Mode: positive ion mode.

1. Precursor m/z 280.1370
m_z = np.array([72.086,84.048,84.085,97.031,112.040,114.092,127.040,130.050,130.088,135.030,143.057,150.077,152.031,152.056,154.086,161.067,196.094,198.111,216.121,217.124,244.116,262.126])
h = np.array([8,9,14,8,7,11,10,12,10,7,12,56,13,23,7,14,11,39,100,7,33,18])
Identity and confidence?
C11H22NO7+; most likely C11H21NO7 as [M+H]+. No structure assigned. Likely class: Carboxylic acids and derivatives. (p = 0.95). tR 0.4 min.
Fragment ions: 262.126: C11H20NO6+ (loss of H2O); 244.116: C11H18NO5+ (loss of 2 H2O); 216.121: C10H18NO4+ (loss of CH2O2 + H2O); 198.111: C10H16NO3+ (loss of CH6O4); 154.086: C8H12NO2+; 152.056: C4H10NO5+; 150.077: C5H12NO4+; 135.030: C4H7O5+; 130.088: C6H12NO2+; 130.050: C5H8NO3+; 127.040: C6H7O3+; 114.092: C6H12NO+; 112.040: C5H6NO2+
Possible structures for C11H21NO7 [M+H]+ (probability): N-(1-Deoxy-1-fructosyl)valine, CC(C)C(NCC1(O)OC(CO)C(O)C1O)C(=O)O: 9%; CC(C)C(NCC(=O)C(O)C(O)C(O)CO)C(=O)O: 8%; CC(C)C(NC(C=O)C(O)C(O)C(O)CO)C(=O)O: 7%; N-(1-deoxy-fructopyranos-1-yl)-valine betaine, CC(C)C(NCC1(O)OCC(O)C(O)C1O)C(=O)O: 6%; other: 70%

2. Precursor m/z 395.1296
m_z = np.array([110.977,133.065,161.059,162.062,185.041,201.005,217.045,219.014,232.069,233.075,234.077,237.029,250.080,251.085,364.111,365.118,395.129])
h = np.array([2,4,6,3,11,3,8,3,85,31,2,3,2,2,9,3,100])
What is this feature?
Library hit: Syringin; C17H24O9; [M+Na]+; COc1cc(C=CCO)cc(OC)c1OC1OC(CO)C(O)C(O)C1O. Isomers are not excluded. Belongs to Organic oxygen compounds > Organooxygen compounds. tR 3.2 min.
Fragment ions: 395.129: precursor; 365.118: C16H22NaO8+ (loss of CH2O); 217.045: C10H10NaO4+

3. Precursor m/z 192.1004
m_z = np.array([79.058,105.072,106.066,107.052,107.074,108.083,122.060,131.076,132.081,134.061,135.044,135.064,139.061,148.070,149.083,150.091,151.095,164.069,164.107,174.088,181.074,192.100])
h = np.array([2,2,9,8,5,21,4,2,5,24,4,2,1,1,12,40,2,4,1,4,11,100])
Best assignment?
The ion is C11H14NO2+. Likely class: Pyridines and derivatives. (p = 1.00). tR 3.3 min.
Fragment ions: 192.100: precursor; 164.069: C9H10NO2+ (loss of C2H4); 150.091: C9H12NO+ (loss of C2H2O); 135.044: C8H7O2+ (loss of C3H7N); 134.061: C8H8NO+ (loss of C3H6O); 132.081: C9H10N+ (loss of C2H4O2); 122.060: C7H8NO+ (loss of C4H6O); 108.083: C7H10N+ (loss of C4H4O2); 106.066: C7H8N+ (loss of C4H6O2)

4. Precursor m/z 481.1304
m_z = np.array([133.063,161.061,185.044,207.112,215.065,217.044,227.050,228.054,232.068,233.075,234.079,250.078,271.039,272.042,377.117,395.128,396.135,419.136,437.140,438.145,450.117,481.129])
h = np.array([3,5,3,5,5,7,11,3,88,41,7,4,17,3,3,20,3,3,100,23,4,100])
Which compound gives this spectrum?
C20H26NaO12+; most likely C20H26O12 as [M+Na]+. No structure assigned. Likely class: Organooxygen compounds. (p = 0.95). tR 3.5 min.
Fragment ions: 481.129: precursor; 437.140: C19H26NaO10+ (loss of CO2); 395.128: C17H24NaO9+ (loss of C3H2O3); 161.061: C10H9O2+
Possible structures for C20H26O12 [M+Na]+ (probability): COc1cc(C=CCO)cc(OC)c1OC1OC(COC(=O)CC(=O)O)C(O)C(O)C1O (in silico): 20%; other: 80%

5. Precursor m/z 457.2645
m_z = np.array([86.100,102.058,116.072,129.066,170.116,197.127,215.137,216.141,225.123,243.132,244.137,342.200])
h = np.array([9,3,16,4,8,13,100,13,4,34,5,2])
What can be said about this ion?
The ion is C21H37N4O7+. Likely class: Carboxylic acids and derivatives. (p = 0.92). tR 3.6 min.
Fragment ions: 225.123: C11H17N2O3+; 215.137: C10H19N2O3+; 116.072: C5H10NO2+

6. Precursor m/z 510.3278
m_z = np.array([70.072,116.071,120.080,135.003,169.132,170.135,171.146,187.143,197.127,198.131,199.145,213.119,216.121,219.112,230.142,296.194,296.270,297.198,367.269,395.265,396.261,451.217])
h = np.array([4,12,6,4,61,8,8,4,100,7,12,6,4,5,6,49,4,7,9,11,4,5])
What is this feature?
C25H44N5O6+; most likely C25H43N5O6 as [M+H]+. No structure assigned. Likely class: Polypeptides. (p = 0.98). tR 3.8 min.
Fragment ions: 395.265: C20H35N4O4+; 367.269: C19H35N4O3+; 296.270: C17H34N3O+; 230.142: C12H16N5+; 219.112: C12H15N2O2+; 213.119: C5H17N4O5+; 199.145: C10H19N2O2+; 187.143: C9H19N2O2+; 120.080: C8H10N+; 116.071: C5H10NO2+
Possible structures for C25H43N5O6 [M+H]+ (probability): CC(C)C(NC(=O)C1CCCN1)C(=O)NC(C(=O)NC(C(=O)N1CCCC1C(=O)O)C(C)C)C(C)C (in silico): 16%; CC(C)C(N)C(=O)NC(C(=O)N1CCCC1C(=O)NC(C(=O)N1CCCC1C(=O)O)C(C)C)C(C)C: 8%; CC(C)C(N)C(=O)NC(C(=O)NC(C(=O)N1CCCC1C(=O)N1CCCC1C(=O)O)C(C)C)C(C)C: 7%; other: 69%

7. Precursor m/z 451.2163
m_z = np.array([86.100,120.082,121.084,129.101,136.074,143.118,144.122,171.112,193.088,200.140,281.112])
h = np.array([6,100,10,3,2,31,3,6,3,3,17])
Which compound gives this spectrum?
C21H31N4O7+; most likely C21H30N4O7 as [M+H]+. No structure assigned. Likely class: Polypeptides. (p = 0.98). tR 3.9 min.
Fragment ions: 171.112: C8H15N2O2+; 143.118: C7H15N2O+; 120.082: C8H10N+

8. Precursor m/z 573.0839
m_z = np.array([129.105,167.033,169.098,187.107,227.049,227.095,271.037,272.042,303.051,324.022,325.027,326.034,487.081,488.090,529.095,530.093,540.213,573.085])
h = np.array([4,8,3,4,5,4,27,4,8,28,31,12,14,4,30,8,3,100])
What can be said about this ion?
C24H22O15, [M+Na]+: Quercetin 3-O-malonylglucoside or an isomer (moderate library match). O=C(O)CC(=O)OCC1OC(Oc2c(-c3ccc(O)c(O)c3)oc3cc(O)cc(O)c3c2=O)C(O)C(O)C1O. tR 4.1 min.
Fragment ions: 573.085: precursor; 529.095: C23H22NaO13+ (loss of CO2); 487.081: C21H20NaO12+ (loss of C3H2O3); 325.027: C6H13O15+

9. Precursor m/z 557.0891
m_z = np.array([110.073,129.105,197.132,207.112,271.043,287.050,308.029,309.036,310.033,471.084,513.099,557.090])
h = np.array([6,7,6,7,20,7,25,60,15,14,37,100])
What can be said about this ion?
C24H22NaO14+; most likely C24H22O14 as [M+Na]+. No structure assigned. Likely class: Flavonoids. (p = 0.96). tR 4.3 min.
Fragment ions: 557.090: precursor; 513.099: C23H22NaO12+ (loss of CO2)
Possible structures for C24H22O14 [M+Na]+ (probability): UNII-Y21Y84KXUM, O=C(O)CC(=O)OCC1OC(Oc2c(-c3ccc(O)cc3)oc3cc(O)cc(O)c3c2=O)C(O)C(O)C1O: 49%; O=C(O)CC(=O)OC1C(O)C(CO)OC(Oc2c(-c3ccc(O)cc3)oc3cc(O)cc(O)c3c2=O)C1O: 13%; O=C(O)CC(=O)OC1C(CO)OC(Oc2c(-c3ccc(O)cc3)oc3cc(O)cc(O)c3c2=O)C(O)C1O: 11%; other: 27%

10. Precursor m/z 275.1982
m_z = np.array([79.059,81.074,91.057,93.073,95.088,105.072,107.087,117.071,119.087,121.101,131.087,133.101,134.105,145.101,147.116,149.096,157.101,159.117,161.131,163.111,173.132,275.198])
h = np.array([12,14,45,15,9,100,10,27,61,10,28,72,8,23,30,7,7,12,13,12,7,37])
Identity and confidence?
The ion is C18H27O2+. Likely class: Fatty Acyls. (p = 1.00). tR 5.1 min.
Fragment ions: 275.198: precursor; 173.132: C13H17+; 163.111: C11H15O+; 161.131: C12H17+; 159.117: C12H15+; 157.101: C12H13+; 149.096: C10H13O+; 147.116: C11H15+; 145.101: C11H13+; 133.101: C10H13+; 131.087: C10H11+; 121.101: C9H13+; 119.087: C9H11+; 117.071: C9H9+; 107.087: C8H11+; 105.072: C8H9+

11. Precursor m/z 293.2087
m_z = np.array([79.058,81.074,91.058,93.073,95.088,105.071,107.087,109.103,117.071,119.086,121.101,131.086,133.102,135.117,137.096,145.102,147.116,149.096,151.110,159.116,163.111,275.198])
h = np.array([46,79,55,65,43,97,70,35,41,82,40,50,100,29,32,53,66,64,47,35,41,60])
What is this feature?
Ion formula probably C18H29O3+. (p = 0.80). tR 5.1 min.
Fragment ions: 275.198: C18H27O2+ (loss of H2O); 163.111: C11H15O+; 159.116: C12H15+; 151.110: C10H15O+; 149.096: C10H13O+; 147.116: C11H15+; 145.102: C11H13+; 137.096: C9H13O+; 135.117: C10H15+; 133.102: C10H13+; 131.086: C10H11+; 121.101: C9H13+; 119.086: C9H11+; 117.071: C9H9+; 109.103: C8H13+; 107.087: C8H11+; 105.071: C8H9+

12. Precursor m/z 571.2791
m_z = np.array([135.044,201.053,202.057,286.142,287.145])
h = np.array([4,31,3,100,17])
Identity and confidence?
The ion is C34H39N2O6+. Likely class: Benzodioxoles. (p = 1.00). tR 6.3 min.
Fragment ions: 286.142: C17H20NO3+

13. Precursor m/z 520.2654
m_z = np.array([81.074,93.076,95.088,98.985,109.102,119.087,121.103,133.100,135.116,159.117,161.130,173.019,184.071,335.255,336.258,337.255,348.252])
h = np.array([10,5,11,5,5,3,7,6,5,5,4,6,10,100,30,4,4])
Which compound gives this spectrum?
The ion is C24H43NO9P+. Likely class: Glycerophospholipids. (p = 0.98). tR 6.4 min.
Fragment ions: 348.252: C21H34NO3+; 335.255: C21H35O3+; 173.019: C3H10O6P+; 159.117: C12H15+; 135.116: C10H15+; 133.100: C10H13+; 109.102: C8H13+; 98.985: H4O4P+

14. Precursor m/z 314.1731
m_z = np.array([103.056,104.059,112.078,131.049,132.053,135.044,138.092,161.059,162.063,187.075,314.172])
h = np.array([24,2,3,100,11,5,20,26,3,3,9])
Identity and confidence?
The ion is C19H24NO3+. (p = 1.00). tR 6.7 min.
Fragment ions: 314.172: precursor; 161.059: C10H9O2+; 138.092: C8H12NO+; 135.044: C8H7O2+; 131.049: C9H7O+

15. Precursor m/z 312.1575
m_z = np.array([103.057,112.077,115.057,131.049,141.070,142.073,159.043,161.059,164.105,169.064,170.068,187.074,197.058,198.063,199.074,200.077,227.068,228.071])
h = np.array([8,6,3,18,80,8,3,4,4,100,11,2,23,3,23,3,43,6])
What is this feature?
The ion is C19H22NO3+. (p = 1.00). tR 6.8 min.
Fragment ions: 227.068: C14H11O3+ (loss of C5H11N); 199.074: C13H11O2+; 197.058: C13H9O2+; 169.064: C12H9O+; 141.070: C11H9+; 131.049: C9H7O+; 112.077: C6H10NO+

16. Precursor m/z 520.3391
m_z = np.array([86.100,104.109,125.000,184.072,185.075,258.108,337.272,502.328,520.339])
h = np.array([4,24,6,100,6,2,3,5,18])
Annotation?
[M+H]+ of LPC 18:2, C26H50NO7P; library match, given at the level the spectrum supports. (lysophosphatidylcholine). tR 6.9 min.
Fragment ions: 520.339: precursor; 502.328: C26H49NO6P+ (loss of H2O); 184.072: C5H15NO4P+; 125.000: C2H6O4P+

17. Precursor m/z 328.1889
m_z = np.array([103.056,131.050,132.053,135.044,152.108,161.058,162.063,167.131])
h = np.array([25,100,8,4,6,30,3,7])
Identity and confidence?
The ion is C20H26NO3+. Likely class: Benzodioxoles. (p = 1.00). tR 7.0 min.
Fragment ions: 161.058: C10H9O2+; 152.108: C9H14NO+; 131.050: C9H7O+

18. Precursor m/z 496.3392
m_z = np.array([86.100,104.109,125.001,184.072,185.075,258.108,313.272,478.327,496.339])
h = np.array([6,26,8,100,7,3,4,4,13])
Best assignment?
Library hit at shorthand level: LPC 16:0 | C24H50NO7P | [M+H]+. tR 7.1 min.
Fragment ions: 496.339: precursor; 478.327: C24H49NO6P+ (loss of H2O); 313.272: C19H37O3+; 258.108: C8H21NO6P+; 184.072: C5H15NO4P+; 125.001: C2H6O4P+

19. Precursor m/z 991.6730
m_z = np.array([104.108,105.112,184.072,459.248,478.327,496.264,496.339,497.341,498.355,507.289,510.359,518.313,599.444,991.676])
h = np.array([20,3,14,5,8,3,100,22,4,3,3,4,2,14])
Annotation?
The ion is C48H101N2O14P2+. (p = 0.98). tR 7.1 min.
Fragment ions: 991.676: precursor; 184.072: C5H15NO4P+; 104.108: C5H14NO+

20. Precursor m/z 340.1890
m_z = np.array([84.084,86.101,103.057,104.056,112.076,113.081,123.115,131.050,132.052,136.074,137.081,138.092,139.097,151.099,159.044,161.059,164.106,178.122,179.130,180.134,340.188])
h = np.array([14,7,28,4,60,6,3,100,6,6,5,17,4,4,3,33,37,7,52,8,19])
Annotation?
The ion is C21H26NO3+. Likely class: Benzodioxoles. (p = 0.99). tR 7.2 min.
Fragment ions: 340.188: precursor; 178.122: C11H16NO+; 164.106: C10H14NO+; 161.059: C10H9O2+; 138.092: C8H12NO+; 131.050: C9H7O+; 112.076: C6H10NO+

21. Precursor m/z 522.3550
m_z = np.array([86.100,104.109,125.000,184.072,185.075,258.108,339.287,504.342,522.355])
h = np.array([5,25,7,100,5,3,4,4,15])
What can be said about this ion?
C26H52NO7P, seen as [M+H]+: LPC 18:1. The chain is known only by its carbons and double bonds. tR 7.3 min.
Fragment ions: 522.355: precursor; 504.342: C26H51NO6P+ (loss of H2O); 339.287: C21H39O3+; 258.108: C8H21NO6P+; 184.072: C5H15NO4P+; 125.000: C2H6O4P+

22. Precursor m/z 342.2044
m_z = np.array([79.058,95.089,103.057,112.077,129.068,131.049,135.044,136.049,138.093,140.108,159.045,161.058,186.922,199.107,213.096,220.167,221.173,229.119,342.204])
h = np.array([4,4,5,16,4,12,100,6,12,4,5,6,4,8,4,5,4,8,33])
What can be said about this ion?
Level 3: C21H27NO3 | [M+H]+ | Pipernonaline or isomer | O=C(C=CCCCCC=Cc1ccc2c(c1)OCO2)N1CCCCC1. Class: Organoheterocyclic compounds > Benzodioxoles. tR 7.4 min.
Fragment ions: 342.204: precursor; 161.058: C10H9O2+; 159.045: C10H7O2+; 140.108: C8H14NO+; 138.093: C8H12NO+; 135.044: C8H7O2+; 131.049: C9H7O+; 129.068: C10H9+; 112.077: C6H10NO+

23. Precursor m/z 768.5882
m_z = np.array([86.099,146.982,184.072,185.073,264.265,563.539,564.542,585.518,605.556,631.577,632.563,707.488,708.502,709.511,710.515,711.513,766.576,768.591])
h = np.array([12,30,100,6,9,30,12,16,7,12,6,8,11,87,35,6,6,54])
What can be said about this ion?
Formula C42H84NO7P ([M+Na]+), rings plus double bonds: 2. No structure assigned. tR 7.4 min.
Fragment ions: 768.591: precursor; 709.511: C39H75NaO7P+ (loss of C3H9N); 631.577: C38H80O4P+; 605.556: C39H73O4+; 264.265: C16H35NNa+

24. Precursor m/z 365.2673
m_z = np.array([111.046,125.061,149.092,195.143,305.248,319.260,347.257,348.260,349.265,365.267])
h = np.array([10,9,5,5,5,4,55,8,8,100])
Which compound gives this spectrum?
The ion is C22H37O4+. This ion alone may not settle the call. (p = 0.91). tR 7.5 min.
Fragment ions: 365.267: precursor; 347.257: C22H35O3+ (loss of H2O); 319.260: C21H35O2+ (loss of CH2O2); 305.248: C20H33O2+ (loss of C2H4O2); 125.061: C7H9O2+

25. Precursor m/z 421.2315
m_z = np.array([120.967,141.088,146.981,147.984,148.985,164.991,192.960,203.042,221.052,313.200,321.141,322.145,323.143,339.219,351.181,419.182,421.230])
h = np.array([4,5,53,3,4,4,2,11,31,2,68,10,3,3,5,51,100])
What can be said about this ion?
C18H39NaO7P+; most likely C18H39O7P as [M+Na]+. No structure assigned. (p = 0.96). tR 7.5 min.
Fragment ions: 421.230: precursor; 321.141: C12H27NaO6P+; 203.042: C6H13NaO4P+; 146.981: C2H5NaO4P+; 141.088: C6H14NaO2+
Possible structures for C18H39O7P [M+Na]+ (probability): Tri(butoxyethyl)phosphate, CCCCOCCOP(=O)(OCCOCCCC)OCCOCCCC: 17%; other: 83%

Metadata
Source given for the study: food metagenome
Acquired on: maXis
Preparation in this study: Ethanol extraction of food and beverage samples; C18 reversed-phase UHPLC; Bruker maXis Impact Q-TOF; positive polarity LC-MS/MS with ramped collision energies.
Material: food and beverage
Extract: ethanol
Method: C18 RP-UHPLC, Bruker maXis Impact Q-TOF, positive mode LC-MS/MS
Dataset: Global Foodomics dataset 3500
Tags: food
